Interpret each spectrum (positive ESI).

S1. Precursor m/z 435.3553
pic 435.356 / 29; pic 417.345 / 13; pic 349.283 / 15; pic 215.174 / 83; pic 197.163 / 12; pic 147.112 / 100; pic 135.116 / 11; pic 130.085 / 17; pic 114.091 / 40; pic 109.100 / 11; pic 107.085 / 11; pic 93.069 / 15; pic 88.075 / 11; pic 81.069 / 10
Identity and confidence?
C26H47N2O3+; most likely C26H46N2O3 as [M+H]+. No structure assigned. Likely class: Prenol lipids. Observed at 6.5 min.
Annotated peaks: 81.069 C6H9+; 88.075 C4H10NO+; 93.069 C7H9+; 107.085 C8H11+; 109.100 C8H13+; 114.091 C6H12NO+; 130.085 C6H12NO2+; 135.116 C10H15+; 147.112 C6H15N2O2+; 197.163 C11H21N2O+; 215.174 C11H23N2O2+; 349.283 C21H37N2O2+; 417.345 C26H45N2O2+; 435.356 C26H47N2O3+ (precursor)

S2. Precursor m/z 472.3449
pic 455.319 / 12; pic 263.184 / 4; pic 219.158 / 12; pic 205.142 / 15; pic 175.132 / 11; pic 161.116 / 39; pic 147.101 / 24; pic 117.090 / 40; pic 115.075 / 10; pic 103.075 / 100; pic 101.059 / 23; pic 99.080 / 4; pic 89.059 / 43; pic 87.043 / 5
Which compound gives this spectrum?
C22H50NO9+; most likely C22H46O9 as [M+NH4]+. No structure assigned. Likely class: Organooxygen compounds. Observed at 6.2 min.
Annotated peaks: 87.043 C4H7O2+; 89.059 C4H9O2+; 101.059 C5H9O2+; 103.075 C5H11O2+; 115.075 C6H11O2+; 117.090 C6H13O2+; 147.101 C7H15O3+; 161.116 C8H17O3+; 175.132 C9H19O3+; 205.142 C10H21O4+; 219.158 C11H23O4+; 455.319 C22H47O9+

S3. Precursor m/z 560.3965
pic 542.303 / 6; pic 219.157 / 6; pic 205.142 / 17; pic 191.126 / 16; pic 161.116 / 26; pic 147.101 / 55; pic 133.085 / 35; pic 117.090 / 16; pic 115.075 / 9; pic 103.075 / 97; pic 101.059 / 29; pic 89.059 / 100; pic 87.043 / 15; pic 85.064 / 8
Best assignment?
C26H58NO11+; most likely C26H54O11 as [M+NH4]+. No structure assigned. Likely class: Organooxygen compounds. Observed at 6.4 min.
Annotated peaks: 85.064 C5H9O+; 87.043 C4H7O2+; 89.059 C4H9O2+; 101.059 C5H9O2+; 103.075 C5H11O2+; 115.075 C6H11O2+; 117.090 C6H13O2+; 133.085 C6H13O3+; 147.101 C7H15O3+; 161.116 C8H17O3+; 191.126 C9H19O4+; 205.142 C10H21O4+; 219.157 C11H23O4+

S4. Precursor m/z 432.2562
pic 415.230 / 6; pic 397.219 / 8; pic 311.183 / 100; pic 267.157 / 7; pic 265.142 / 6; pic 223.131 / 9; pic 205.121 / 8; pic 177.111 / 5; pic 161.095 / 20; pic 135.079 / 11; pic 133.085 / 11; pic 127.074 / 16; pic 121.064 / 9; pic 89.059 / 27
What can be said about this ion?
C21H38NO8+; most likely C21H34O8 as [M+NH4]+. No structure assigned. Observed at 6.5 min.
Annotated peaks: 89.059 C4H9O2+; 121.064 C8H9O+; 127.074 C7H11O2+; 133.085 C6H13O3+; 135.079 C9H11O+; 161.095 C11H13O+; 177.111 C8H17O4+; 205.121 C13H17O2+; 223.131 C13H19O3+; 267.157 C15H23O4+; 311.183 C17H27O5+; 397.219 C21H33O7+; 415.230 C21H35O8+

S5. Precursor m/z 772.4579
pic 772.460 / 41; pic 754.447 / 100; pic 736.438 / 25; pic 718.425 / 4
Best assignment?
C43H66NO11+; most likely C43H65NO11 as [M+H]+. No structure assigned. Observed at 6.6 min.
Annotated peaks: 718.425 C43H60NO8+; 736.438 C43H62NO9+; 754.447 C43H64NO10+; 772.460 C43H66NO11+ (precursor)
Candidates for C43H65NO11 [M+H]+, with the chance of each: C=C1CCCC2=NCC(C)C(C)CC23CCC(C(O)CCC(=O)O)=CC3C2OC3(CC4CCCC5(CCC6(OC(C1)CC(O)C6O)O5)O4)CC(C)C(O)C2O3 (in silico): 0.12; something else: 0.88

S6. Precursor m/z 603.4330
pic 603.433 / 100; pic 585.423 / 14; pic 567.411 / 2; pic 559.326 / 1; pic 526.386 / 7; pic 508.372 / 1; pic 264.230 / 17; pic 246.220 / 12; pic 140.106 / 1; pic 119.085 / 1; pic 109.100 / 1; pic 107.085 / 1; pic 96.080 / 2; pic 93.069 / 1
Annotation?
The ion is C35H59N2O6+. Observed at 6.5 min.
Annotated peaks: 93.069 C7H9+; 96.080 C6H10N+; 107.085 C8H11+; 109.100 C8H13+; 119.085 C9H11+; 140.106 C8H14NO+; 246.220 C17H28N+; 264.230 C17H30NO+; 526.386 C33H52NO4+; 567.411 C35H55N2O4+; 585.423 C35H57N2O5+; 603.433 C35H59N2O6+ (precursor)

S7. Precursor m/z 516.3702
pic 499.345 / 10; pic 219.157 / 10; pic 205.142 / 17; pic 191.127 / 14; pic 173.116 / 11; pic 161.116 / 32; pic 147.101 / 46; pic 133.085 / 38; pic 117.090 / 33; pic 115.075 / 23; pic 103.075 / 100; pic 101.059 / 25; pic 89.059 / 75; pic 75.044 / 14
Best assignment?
C24H54NO10+; most likely C24H50O10 as [M+NH4]+. No structure assigned. Likely class: Organooxygen compounds. Observed at 6.3 min.
Annotated peaks: 75.044 C3H7O2+; 89.059 C4H9O2+; 101.059 C5H9O2+; 103.075 C5H11O2+; 115.075 C6H11O2+; 117.090 C6H13O2+; 133.085 C6H13O3+; 147.101 C7H15O3+; 161.116 C8H17O3+; 173.116 C9H17O3+; 191.127 C9H19O4+; 205.142 C10H21O4+; 219.157 C11H23O4+; 499.345 C24H51O10+

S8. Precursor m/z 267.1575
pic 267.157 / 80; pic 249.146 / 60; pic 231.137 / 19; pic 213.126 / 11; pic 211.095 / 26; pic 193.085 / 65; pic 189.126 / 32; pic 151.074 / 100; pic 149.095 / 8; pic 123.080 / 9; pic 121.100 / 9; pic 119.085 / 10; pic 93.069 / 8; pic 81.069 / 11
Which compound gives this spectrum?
The ion is C15H23O4+. Observed at 6.6 min.
Annotated peaks: 81.069 C6H9+; 93.069 C7H9+; 119.085 C9H11+; 121.100 C9H13+; 123.080 C8H11O+; 149.095 C10H13O+; 151.074 C9H11O2+; 189.126 C13H17O+; 193.085 C11H13O3+; 211.095 C11H15O4+; 213.126 C15H17O+; 231.137 C15H19O2+; 249.146 C15H21O3+; 267.157 C15H23O4+ (precursor)

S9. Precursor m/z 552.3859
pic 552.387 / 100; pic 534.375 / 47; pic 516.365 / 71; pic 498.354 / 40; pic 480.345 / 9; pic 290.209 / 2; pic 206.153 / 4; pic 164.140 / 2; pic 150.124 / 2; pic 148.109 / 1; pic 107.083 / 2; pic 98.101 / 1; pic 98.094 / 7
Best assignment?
The ion is C31H54NO7+. Observed at 6.6 min.
Annotated peaks: 206.153 C13H20NO+; 480.345 C31H46NO3+; 498.354 C31H48NO4+; 516.365 C31H50NO5+; 534.375 C31H52NO6+; 552.387 C31H54NO7+ (precursor)

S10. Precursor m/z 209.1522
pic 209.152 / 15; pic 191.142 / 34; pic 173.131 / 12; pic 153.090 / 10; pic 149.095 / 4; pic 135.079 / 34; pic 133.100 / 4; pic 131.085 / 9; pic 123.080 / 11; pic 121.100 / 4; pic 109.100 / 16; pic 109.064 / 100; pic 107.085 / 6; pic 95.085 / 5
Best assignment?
C13H21O2+; most likely C13H20O2 as [M+H]+. No structure assigned. Observed at 6.2 min.
Annotated peaks: 95.085 C7H11+; 107.085 C8H11+; 109.064 C7H9O+; 109.100 C8H13+; 121.100 C9H13+; 123.080 C8H11O+; 131.085 C10H11+; 133.100 C10H13+; 135.079 C9H11O+; 153.090 C9H13O2+; 173.131 C13H17+; 191.142 C13H19O+; 209.152 C13H21O2+ (precursor)

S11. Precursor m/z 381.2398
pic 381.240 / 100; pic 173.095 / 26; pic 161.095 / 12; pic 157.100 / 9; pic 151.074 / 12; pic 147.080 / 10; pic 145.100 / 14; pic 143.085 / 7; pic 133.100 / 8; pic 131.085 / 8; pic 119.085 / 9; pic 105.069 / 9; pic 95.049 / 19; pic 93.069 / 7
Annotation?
Level 3: related to the [M+H]+ ion of Gestodene, C#CC1(O)C=CC2C3CCC4=CC(=O)CCC4C3CCC21CC, with +C4H6O (+70.0419 Da). That gives C25H32O3 ([M+H]+). Treat the relationship as a lead only. Observed at 6.5 min.
Annotated peaks: 93.069 C7H9+; 105.069 C8H9+; 119.085 C9H11+; 131.085 C10H11+; 133.100 C10H13+; 143.085 C11H11+; 145.100 C11H13+; 147.080 C10H11O+; 151.074 C9H11O2+; 157.100 C12H13+; 161.095 C11H13O+; 173.095 C12H13O+; 381.240 C25H33O3+ (precursor)

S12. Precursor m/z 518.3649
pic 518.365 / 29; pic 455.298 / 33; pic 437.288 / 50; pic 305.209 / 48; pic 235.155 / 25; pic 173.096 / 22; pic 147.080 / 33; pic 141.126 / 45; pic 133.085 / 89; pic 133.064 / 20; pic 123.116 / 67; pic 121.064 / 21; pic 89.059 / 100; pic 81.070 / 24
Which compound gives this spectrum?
The ion is C27H52NO8+. Observed at 6.5 min.
Annotated peaks: 81.070 C6H9+; 121.064 C8H9O+; 123.116 C9H15+; 133.064 C9H9O+; 141.126 C9H17O+; 147.080 C10H11O+; 173.096 C12H13O+; 235.155 C14H21NO2+•; 437.288 C25H41O6+; 455.298 C25H43O7+; 518.365 C27H52NO8+ (precursor)

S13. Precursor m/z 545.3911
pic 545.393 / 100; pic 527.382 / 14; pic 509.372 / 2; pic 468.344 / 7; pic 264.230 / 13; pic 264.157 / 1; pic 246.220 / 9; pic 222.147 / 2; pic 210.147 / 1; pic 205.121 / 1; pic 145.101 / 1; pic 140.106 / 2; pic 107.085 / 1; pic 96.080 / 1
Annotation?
The ion is C32H53N2O5+. Observed at 6.2 min.
Annotated peaks: 96.080 C6H10N+; 107.085 C8H11+; 140.106 C8H14NO+; 145.101 C11H13+; 205.121 C13H17O2+; 210.147 C12H20NO2+; 222.147 C13H20NO2+; 246.220 C17H28N+; 264.157 C15H22NO3+; 264.230 C17H30NO+; 468.344 C30H46NO3+; 509.372 C32H49N2O3+; 527.382 C32H51N2O4+; 545.393 C32H53N2O5+ (precursor)

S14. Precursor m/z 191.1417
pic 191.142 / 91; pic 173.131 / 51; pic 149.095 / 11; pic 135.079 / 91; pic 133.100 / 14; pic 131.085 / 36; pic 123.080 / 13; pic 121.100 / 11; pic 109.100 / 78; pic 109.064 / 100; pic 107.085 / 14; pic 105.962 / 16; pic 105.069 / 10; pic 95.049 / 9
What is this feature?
The ion is C13H19O+. Possibly an in-source product of S10. Observed at 6.2 min.
Annotated peaks: 95.049 C6H7O+; 105.069 C8H9+; 107.085 C8H11+; 109.064 C7H9O+; 109.100 C8H13+; 121.100 C9H13+; 123.080 C8H11O+; 131.085 C10H11+; 133.100 C10H13+; 135.079 C9H11O+; 149.095 C10H13O+; 173.131 C13H17+; 191.142 C13H19O+ (precursor)

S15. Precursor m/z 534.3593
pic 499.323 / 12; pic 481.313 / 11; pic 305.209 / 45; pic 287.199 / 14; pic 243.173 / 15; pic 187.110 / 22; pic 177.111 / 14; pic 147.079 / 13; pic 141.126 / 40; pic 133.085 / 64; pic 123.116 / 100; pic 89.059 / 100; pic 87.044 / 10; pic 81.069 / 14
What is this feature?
C27H52NO9+; most likely C27H48O9 as [M+NH4]+. No structure assigned. Observed at 6.3 min.
Annotated peaks: 81.069 C6H9+; 87.044 C4H7O2+; 89.059 C4H9O2+; 123.116 C9H15+; 133.085 C6H13O3+; 141.126 C9H17O+; 147.079 C10H11O+; 177.111 C8H17O4+; 187.110 C13H15O+; 243.173 C17H23O+; 287.199 C19H27O2+; 481.313 C27H45O7+; 499.323 C27H47O8+

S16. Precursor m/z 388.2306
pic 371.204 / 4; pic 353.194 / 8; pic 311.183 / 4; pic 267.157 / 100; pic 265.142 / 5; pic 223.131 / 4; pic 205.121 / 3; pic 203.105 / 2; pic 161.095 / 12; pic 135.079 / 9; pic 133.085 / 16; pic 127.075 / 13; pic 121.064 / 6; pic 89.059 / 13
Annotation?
C19H34NO7+; most likely C19H30O7 as [M+NH4]+. No structure assigned. Observed at 6.4 min.
Annotated peaks: 89.059 C4H9O2+; 121.064 C8H9O+; 127.075 C7H11O2+; 133.085 C6H13O3+; 135.079 C9H11O+; 161.095 C11H13O+; 223.131 C13H19O3+; 267.157 C15H23O4+; 311.183 C17H27O5+; 353.194 C19H29O6+; 371.204 C19H31O7+

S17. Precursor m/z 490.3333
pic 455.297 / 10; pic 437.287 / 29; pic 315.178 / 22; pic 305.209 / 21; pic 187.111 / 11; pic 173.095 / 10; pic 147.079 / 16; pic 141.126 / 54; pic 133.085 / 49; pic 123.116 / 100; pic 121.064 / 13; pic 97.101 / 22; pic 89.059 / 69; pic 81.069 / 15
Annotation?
C25H48NO8+; most likely C25H44O8 as [M+NH4]+. No structure assigned. Observed at 6.3 min.
Annotated peaks: 81.069 C6H9+; 89.059 C4H9O2+; 97.101 C7H13+; 121.064 C8H9O+; 123.116 C9H15+; 133.085 C6H13O3+; 141.126 C9H17O+; 147.079 C10H11O+; 173.095 C12H13O+; 187.111 C13H15O+; 315.178 C16H27O6+; 437.287 C25H41O6+; 455.297 C25H43O7+

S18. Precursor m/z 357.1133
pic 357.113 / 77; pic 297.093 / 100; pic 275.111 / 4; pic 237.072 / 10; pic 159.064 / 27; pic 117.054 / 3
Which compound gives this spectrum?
C14H22NaO9+; most likely C14H22O9 as [M+Na]+. No structure assigned. Observed at 6.2 min.
Annotated peaks: 159.064 C7H11O4+; 237.072 C10H14NaO5+; 275.111 C12H19O7+; 297.093 C12H18NaO7+; 357.113 C14H22NaO9+ (precursor)
Candidates for C14H22O9 [M+Na]+, with the chance of each: [2-acetyloxy-3-(2,3-diacetyloxypropoxy)propyl] acetate, CC(=O)OCC(COCC(COC(C)=O)OC(C)=O)OC(C)=O: 0.43; CC(=O)OCC(COC(C)=O)OCC(COC(C)=O)OC(C)=O: 0.13; CC(=O)OCC(COC(C)=O)OC(COC(C)=O)COC(C)=O: 0.09; something else: 0.35

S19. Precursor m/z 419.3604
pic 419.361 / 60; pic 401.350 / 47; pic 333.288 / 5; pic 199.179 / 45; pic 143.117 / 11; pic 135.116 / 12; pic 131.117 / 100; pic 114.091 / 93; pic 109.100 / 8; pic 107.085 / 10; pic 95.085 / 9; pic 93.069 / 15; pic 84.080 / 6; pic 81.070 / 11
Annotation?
C26H47N2O2+; most likely C26H46N2O2 as [M+H]+. No structure assigned. Observed at 6.4 min.
Annotated peaks: 81.070 C6H9+; 84.080 C5H10N+; 93.069 C7H9+; 95.085 C7H11+; 107.085 C8H11+; 109.100 C8H13+; 114.091 C6H12NO+; 131.117 C6H15N2O+; 135.116 C10H15+; 143.117 C7H15N2O+; 199.179 C11H23N2O+; 333.288 C21H37N2O+; 401.350 C26H45N2O+; 419.361 C26H47N2O2+ (precursor)

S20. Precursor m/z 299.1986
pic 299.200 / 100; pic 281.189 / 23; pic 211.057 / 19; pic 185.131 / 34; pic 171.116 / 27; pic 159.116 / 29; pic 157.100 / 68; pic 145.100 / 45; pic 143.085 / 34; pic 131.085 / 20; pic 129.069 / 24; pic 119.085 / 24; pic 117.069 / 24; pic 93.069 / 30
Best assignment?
The ion is C20H27O2+. Observed at 6.6 min.
Annotated peaks: 93.069 C7H9+; 117.069 C9H9+; 119.085 C9H11+; 129.069 C10H9+; 131.085 C10H11+; 143.085 C11H11+; 145.100 C11H13+; 157.100 C12H13+; 159.116 C12H15+; 171.116 C13H15+; 185.131 C14H17+; 281.189 C20H25O+; 299.200 C20H27O2+ (precursor)

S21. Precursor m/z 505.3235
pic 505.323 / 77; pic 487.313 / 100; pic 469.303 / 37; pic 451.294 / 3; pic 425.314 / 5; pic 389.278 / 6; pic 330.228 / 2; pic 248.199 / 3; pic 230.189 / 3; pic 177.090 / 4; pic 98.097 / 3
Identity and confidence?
The ion is C28H45N2O6+. Observed at 6.2 min.
Annotated peaks: 177.090 C11H13O2+; 389.278 C23H37N2O3+; 425.314 C27H41N2O2+; 469.303 C28H41N2O4+; 487.313 C28H43N2O5+; 505.323 C28H45N2O6+ (precursor)

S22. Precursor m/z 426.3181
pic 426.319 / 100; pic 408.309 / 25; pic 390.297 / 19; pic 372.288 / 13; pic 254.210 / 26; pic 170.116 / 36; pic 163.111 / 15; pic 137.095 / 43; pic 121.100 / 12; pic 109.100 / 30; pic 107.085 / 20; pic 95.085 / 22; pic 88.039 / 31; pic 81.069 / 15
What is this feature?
The ion is C24H44NO5+. Observed at 6.2 min.
Annotated peaks: 81.069 C6H9+; 88.039 C3H6NO2+; 95.085 C7H11+; 107.085 C8H11+; 109.100 C8H13+; 121.100 C9H13+; 137.095 C9H13O+; 163.111 C11H15O+; 170.116 C9H16NO2+; 254.210 C15H28NO2+; 372.288 C24H38NO2+; 390.297 C24H40NO3+; 408.309 C24H42NO4+; 426.319 C24H44NO5+ (precursor)

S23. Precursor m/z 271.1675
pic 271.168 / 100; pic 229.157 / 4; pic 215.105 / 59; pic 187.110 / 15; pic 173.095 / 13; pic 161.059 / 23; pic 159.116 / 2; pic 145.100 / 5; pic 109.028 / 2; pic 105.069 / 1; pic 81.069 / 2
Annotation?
The ion is C18H23O2+. Observed at 6.4 min.
Annotated peaks: 145.100 C11H13+; 161.059 C10H9O2+; 173.095 C12H13O+; 187.110 C13H15O+; 215.105 C14H15O2+; 229.157 C16H21O+; 271.168 C18H23O2+ (precursor)

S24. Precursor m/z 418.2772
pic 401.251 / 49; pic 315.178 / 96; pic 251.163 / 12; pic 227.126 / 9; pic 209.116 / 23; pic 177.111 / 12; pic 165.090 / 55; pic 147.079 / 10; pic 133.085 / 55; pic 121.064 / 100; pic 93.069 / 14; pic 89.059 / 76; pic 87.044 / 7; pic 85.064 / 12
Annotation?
Tentative composition C21H40NO7+. Observed at 6.5 min.
Annotated peaks: 85.064 C5H9O+; 87.044 C4H7O2+; 89.059 C4H9O2+; 93.069 C7H9+; 121.064 C8H9O+; 133.085 C6H13O3+; 147.079 C10H11O+; 165.090 C10H13O2+; 177.111 C8H17O4+; 209.116 C12H17O3+; 227.126 C12H19O4+; 315.178 C16H27O6+; 401.251 C21H37O7+

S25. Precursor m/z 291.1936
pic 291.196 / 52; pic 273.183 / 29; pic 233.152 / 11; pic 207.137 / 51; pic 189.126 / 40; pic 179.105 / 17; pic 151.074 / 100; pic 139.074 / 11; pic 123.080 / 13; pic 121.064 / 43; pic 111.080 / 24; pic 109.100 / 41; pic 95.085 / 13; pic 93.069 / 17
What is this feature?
No annotation. Observed at 6.2 min.

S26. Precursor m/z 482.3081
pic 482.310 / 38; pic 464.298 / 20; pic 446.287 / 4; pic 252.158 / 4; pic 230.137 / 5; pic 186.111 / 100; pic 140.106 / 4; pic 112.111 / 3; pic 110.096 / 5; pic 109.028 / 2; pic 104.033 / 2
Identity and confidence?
The ion is C26H44NO7+. Observed at 6.4 min.
Annotated peaks: 110.096 C7H12N+; 186.111 C9H16NO3+; 230.137 C11H20NO4+; 252.158 C14H22NO3+; 464.298 C26H42NO6+; 482.310 C26H44NO7+ (precursor)

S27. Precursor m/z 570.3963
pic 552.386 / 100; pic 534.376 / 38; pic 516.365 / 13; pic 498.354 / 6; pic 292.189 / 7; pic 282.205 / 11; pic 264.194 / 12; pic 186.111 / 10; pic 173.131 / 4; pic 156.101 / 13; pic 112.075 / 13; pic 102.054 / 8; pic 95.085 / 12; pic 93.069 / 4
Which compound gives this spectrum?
C31H56NO8+; most likely C31H55NO8 as [M+H]+. No structure assigned. Observed at 6.4 min.
Annotated peaks: 95.085 C7H11+; 102.054 C4H8NO2+; 112.075 C6H10NO+; 156.101 C8H14NO2+; 173.131 C13H17+; 186.111 C9H16NO3+; 264.194 C16H26NO2+; 282.205 C16H28NO3+; 292.189 C17H26NO3+; 498.354 C31H48NO4+; 516.365 C31H50NO5+; 534.376 C31H52NO6+; 552.386 C31H54NO7+

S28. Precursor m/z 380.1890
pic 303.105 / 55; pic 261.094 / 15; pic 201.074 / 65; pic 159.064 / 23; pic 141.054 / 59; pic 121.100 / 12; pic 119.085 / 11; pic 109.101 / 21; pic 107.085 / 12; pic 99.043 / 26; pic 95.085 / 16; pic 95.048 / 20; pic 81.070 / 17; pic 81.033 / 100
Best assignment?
C16H30NO9+; most likely C16H26O9 as [M+NH4]+. No structure assigned. Likely class: Carboxylic acids and derivatives. Observed at 6.6 min.
Annotated peaks: 81.033 C5H5O+; 81.070 C6H9+; 95.048 C6H7O+; 95.085 C7H11+; 99.043 C5H7O2+; 107.085 C8H11+; 109.101 C8H13+; 119.085 C9H11+; 121.100 C9H13+; 141.054 C7H9O3+; 159.064 C7H11O4+; 201.074 C9H13O5+; 261.094 C11H17O7+; 303.105 C13H19O8+

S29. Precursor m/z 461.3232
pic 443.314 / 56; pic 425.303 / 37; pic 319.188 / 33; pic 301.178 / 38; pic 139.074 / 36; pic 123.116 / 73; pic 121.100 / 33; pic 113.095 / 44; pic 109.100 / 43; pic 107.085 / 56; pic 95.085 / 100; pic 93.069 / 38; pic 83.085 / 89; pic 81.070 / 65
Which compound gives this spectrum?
The ion is C28H45O5+. Observed at 6.6 min.
Annotated peaks: 81.070 C6H9+; 83.085 C6H11+; 93.069 C7H9+; 95.085 C7H11+; 107.085 C8H11+; 109.100 C8H13+; 113.095 C7H13O+; 121.100 C9H13+; 123.116 C9H15+; 139.074 C8H11O2+; 301.178 C19H25O3+; 319.188 C19H27O4+; 425.303 C28H41O3+; 443.314 C28H43O4+

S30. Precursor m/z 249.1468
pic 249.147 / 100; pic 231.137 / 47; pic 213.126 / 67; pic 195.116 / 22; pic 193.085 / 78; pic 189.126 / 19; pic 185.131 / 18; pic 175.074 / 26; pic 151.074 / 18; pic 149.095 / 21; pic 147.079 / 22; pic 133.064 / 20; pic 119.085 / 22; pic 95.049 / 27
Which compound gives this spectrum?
C15H21O3+; most likely C15H20O3 as [M+H]+. No structure assigned. Observed at 6.3 min.
Annotated peaks: 95.049 C6H7O+; 119.085 C9H11+; 133.064 C9H9O+; 147.079 C10H11O+; 149.095 C10H13O+; 151.074 C9H11O2+; 175.074 C11H11O2+; 185.131 C14H17+; 189.126 C13H17O+; 193.085 C11H13O3+; 195.116 C15H15+; 213.126 C15H17O+; 231.137 C15H19O2+; 249.147 C15H21O3+ (precursor)

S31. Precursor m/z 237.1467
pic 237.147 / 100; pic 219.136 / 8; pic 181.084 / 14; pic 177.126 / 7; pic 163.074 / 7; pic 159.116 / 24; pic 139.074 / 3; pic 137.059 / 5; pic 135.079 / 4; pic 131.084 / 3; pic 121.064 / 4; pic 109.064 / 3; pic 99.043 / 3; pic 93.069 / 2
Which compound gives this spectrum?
The ion is C14H21O3+. Observed at 6.3 min.
Annotated peaks: 93.069 C7H9+; 99.043 C5H7O2+; 109.064 C7H9O+; 121.064 C8H9O+; 131.084 C10H11+; 135.079 C9H11O+; 137.059 C8H9O2+; 139.074 C8H11O2+; 159.116 C12H15+; 163.074 C10H11O2+; 177.126 C12H17O+; 181.084 C10H13O3+; 219.136 C14H19O2+; 237.147 C14H21O3+ (precursor)

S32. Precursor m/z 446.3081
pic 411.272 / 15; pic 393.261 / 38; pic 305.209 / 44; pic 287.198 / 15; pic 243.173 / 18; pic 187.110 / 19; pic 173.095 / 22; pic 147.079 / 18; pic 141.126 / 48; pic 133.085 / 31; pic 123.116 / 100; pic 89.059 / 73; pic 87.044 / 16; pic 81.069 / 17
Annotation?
C23H44NO7+; most likely C23H40O7 as [M+NH4]+. No structure assigned. Observed at 6.3 min.
Annotated peaks: 81.069 C6H9+; 87.044 C4H7O2+; 89.059 C4H9O2+; 123.116 C9H15+; 133.085 C6H13O3+; 141.126 C9H17O+; 147.079 C10H11O+; 173.095 C12H13O+; 187.110 C13H15O+; 243.173 C17H23O+; 393.261 C23H37O5+; 411.272 C23H39O6+

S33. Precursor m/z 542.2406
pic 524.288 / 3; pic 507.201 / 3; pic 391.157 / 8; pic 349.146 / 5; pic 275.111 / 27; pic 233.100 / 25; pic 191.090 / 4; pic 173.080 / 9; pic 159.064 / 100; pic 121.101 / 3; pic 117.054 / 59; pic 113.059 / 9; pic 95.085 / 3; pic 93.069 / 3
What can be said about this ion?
C22H40NO14+; most likely C22H36O14 as [M+NH4]+. No structure assigned. Likely class: Glycerolipids. Observed at 6.4 min.
Annotated peaks: 113.059 C6H9O2+; 117.054 C5H9O3+; 159.064 C7H11O4+; 173.080 C8H13O4+; 191.090 C8H15O5+; 233.100 C10H17O6+; 275.111 C12H19O7+; 349.146 C15H25O9+; 391.157 C17H27O10+

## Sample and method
Source given for the study: environmental samples
MS platform: Q Exactive
Study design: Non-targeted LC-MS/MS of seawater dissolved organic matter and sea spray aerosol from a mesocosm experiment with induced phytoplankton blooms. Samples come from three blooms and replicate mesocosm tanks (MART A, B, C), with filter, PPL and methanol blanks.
Sample metadata: material: sea spray aerosol; setting: BEAST 2018 mesocosm experiment; bloom: 3
Title: Non-targted MS/MS of Seaspray Aerosols amd DOM from BEAST 2018 experiment
Tags: DOM, Seaspray, Aerosol
